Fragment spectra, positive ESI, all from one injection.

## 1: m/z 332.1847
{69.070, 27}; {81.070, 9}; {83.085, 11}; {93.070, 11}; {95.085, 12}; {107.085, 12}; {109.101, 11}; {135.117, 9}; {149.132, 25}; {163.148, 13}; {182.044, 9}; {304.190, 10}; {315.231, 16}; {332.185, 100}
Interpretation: Ion formula C19H26NO4+; adduct and structure open. Elutes at 477 s.
Annotated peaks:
  69.070 = C5H9+
  81.070 = C6H9+
  83.085 = C6H11+
  93.070 = C7H9+
  95.085 = C7H11+
  107.085 = C8H11+
  109.101 = C8H13+
  135.117 = C10H15+
  149.132 = C11H17+
  163.148 = C12H19+
  182.044 = C8H8NO4+
  304.190 = C18H26NO3+ (loss of CO)
  332.185 = C19H26NO4+ (precursor)

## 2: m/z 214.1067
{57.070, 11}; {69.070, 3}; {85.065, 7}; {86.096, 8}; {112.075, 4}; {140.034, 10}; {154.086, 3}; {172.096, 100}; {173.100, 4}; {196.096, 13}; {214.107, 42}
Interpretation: Ion formula C10H16NO4+; adduct and structure open. Elutes at 476 s.
Annotated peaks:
  57.070 = C4H9+
  85.065 = C5H9O+
  86.096 = C5H12N+
  112.075 = C6H10NO+
  140.034 = C6H6NO3+ (loss of C4H10O)
  172.096 = C8H14NO3+ (loss of C2H2O)
  196.096 = C10H14NO3+ (loss of H2O)
  214.107 = C10H16NO4+ (precursor)

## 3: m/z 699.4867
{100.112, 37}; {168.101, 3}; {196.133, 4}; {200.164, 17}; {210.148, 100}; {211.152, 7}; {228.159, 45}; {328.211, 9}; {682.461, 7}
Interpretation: Enniatin A, C36H63N3O9, [M+NH4]+, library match (level 2). SMILES C(C)(C)C1OC(=O)C(C(C)CC)N(C)C(=O)C(C(C)C)OC(=O)C(C(C)CC)N(C)C(=O)C(C(C)C)OC(=O)C(C(C)CC)N(C)C1=O A positional isomer or stereoisomer could give the same spectrum. Compound class: Organic acids and derivatives > Peptidomimetics. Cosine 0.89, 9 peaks. Elutes at 476 s.
Annotated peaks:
  100.112 = C6H14N+
  200.164 = C11H22NO2+
  210.148 = C12H20NO2+
  228.159 = C12H22NO3+
  328.211 = C17H30NO5+
  682.461 = C36H64N3O9+ (loss of NH3)

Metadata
Organism or sample type: Alternaria
MS platform: Q Exactive
Preparation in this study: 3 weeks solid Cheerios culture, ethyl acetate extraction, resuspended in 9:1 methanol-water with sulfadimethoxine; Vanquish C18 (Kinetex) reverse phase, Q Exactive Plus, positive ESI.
Extract: ethyl acetate
Method: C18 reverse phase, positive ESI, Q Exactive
Time: 3 weeks
Material: fungal culture extract
Data set: Chemical and Genetic Fungal Diversity
Repository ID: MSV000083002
